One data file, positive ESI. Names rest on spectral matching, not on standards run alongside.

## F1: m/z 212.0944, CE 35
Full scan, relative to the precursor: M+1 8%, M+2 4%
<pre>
(58.0659; 0.007) (C3H8N+)
(72.0813; 0.021) (C4H10N+)
(90.0917; 0.072) (C4H12NO+)
(123.0110; 0.061) (C3H7O3S+ loss of C4H11NO)
(168.0684; 0.036) (C5H14NO3S+ loss of C2H4O)
(212.0946; 1.000) (precursor)
</pre>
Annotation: The ion is C7H18NO4S+. Estimated probability 1.00. Retention time: 369 s.
Possible structures for C7H17NO4S [M+H]+ (probability): C[N+](C)(CCO)CCCS(=O)(=O)[O-] 30%; none of these 70%

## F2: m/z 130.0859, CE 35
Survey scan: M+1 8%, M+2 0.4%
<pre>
(69.0705; 0.065) (C5H9+ loss of CH3NO2)
(84.0812; 0.102) (C5H10N+ loss of CH2O2)
(86.0968; 1.000) (C5H12N+ loss of CO2)
</pre>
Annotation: The ion is C6H12NO2+. Estimated probability 1.00. Retention time: 350 s.

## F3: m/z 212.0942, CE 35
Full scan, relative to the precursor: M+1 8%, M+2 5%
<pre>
(72.0813; 0.020) (C4H10N+)
(90.0916; 0.075) (C4H12NO+)
(123.0109; 0.055) (C3H7O3S+ loss of C4H11NO)
(168.0684; 0.034) (C5H14NO3S+ loss of C2H4O)
(212.0945; 1.000) (precursor)
</pre>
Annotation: The ion is C7H18NO4S+. Estimated probability 1.00. Retention time: 401 s.
Possible structures for C7H17NO4S [M+H]+ (probability): C[N+](C)(CCO)CCCS(=O)(=O)[O-] 30%; none of these 70%

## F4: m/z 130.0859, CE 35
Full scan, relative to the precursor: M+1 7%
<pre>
(69.0705; 0.042) (C5H9+ loss of CH3NO2)
(86.0604; 0.100) (C4H8NO+ loss of C2H4O)
(86.0969; 1.000) (C5H12N+ loss of CO2)
(114.0550; 0.111) (C5H8NO2+ loss of CH4)
</pre>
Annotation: The ion is C6H12NO2+. Estimated probability 1.00. Retention time: 366 s.

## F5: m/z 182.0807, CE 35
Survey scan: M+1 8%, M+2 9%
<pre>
(91.0545; 0.057) (C7H7+ loss of C2H5NO3)
(119.0491; 0.177) (C8H7O+ loss of CH5NO2)
(123.0440; 0.324) (C7H7O2+ loss of C2H5NO)
(136.0755; 1.000) (C8H10NO+ loss of CH2O2)
(147.0439; 0.210) (C9H7O2+ loss of H2O + NH3)
(165.0543; 0.356) (C9H9O3+ loss of NH3)
</pre>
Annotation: Neutral formula C9H11NO3 ([M+H]+); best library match Tyrosine, SMILES c1(CC(N)C(=O)O)ccc(O)cc1. Retention time: 391 s.

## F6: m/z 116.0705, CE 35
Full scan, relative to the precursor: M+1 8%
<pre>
(58.0658; 0.078) (C3H8N+ loss of C2H2O2)
(59.0736; 0.081)
(70.0656; 0.094) (C4H8N+ loss of CH2O2)
(71.0690; 0.272)
(72.0724; 0.780)
(72.0813; 1.000) (C4H10N+ loss of CO2)
(87.0443; 0.175) (C4H7O2+ loss of CH3N)
(100.0759; 0.092)
</pre>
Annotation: Ion C5H10NO2+, likely [M+H]+ of C5H9NO2; structure open. Estimated probability 0.96. Retention time: 387 s.
Possible structures for C5H9NO2 [M+H]+ (probability): Proline, O=C(O)C1CCCN1 39%; none of these 61%

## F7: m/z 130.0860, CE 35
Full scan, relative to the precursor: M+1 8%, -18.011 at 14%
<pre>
(84.0448; 0.045) (C4H6NO+ loss of C2H6O)
(84.0812; 1.000) (C5H10N+ loss of CH2O2)
(130.0861; 0.691) (precursor)
</pre>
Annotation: The ion is C6H12NO2+. Estimated probability 1.00. Retention time: 388 s.

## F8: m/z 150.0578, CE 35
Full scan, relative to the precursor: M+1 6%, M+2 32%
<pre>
(56.0502; 0.249) (C3H6N+ loss of C2H6O2S)
(61.0113; 0.209) (C2H5S+ loss of C3H7NO2)
(87.0268; 0.080) (C4H7S+ loss of CH5NO2)
(102.0551; 0.229) (C4H8NO2+ loss of CH4S)
(104.0531; 1.000) (C4H10NS+ loss of CH2O2)
(133.0316; 0.796) (C5H9O2S+ loss of NH3)
(150.0583; 0.166) (precursor)
</pre>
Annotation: Putatively Methionine (C5H11NO2S, [M+H]+): CSCCC(N)C(=O)O. Retention time: 344 s.

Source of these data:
Organism: Mus musculus
Instrument: Thermo Q Exactive Orbitrap
Material: fetal brain
Time: embryonic day 15
Health: normal pregnancy (euglycemic)
Genotype: wild type dam
Treatment: 13C-glucose infusion of dam for 3 hours
Run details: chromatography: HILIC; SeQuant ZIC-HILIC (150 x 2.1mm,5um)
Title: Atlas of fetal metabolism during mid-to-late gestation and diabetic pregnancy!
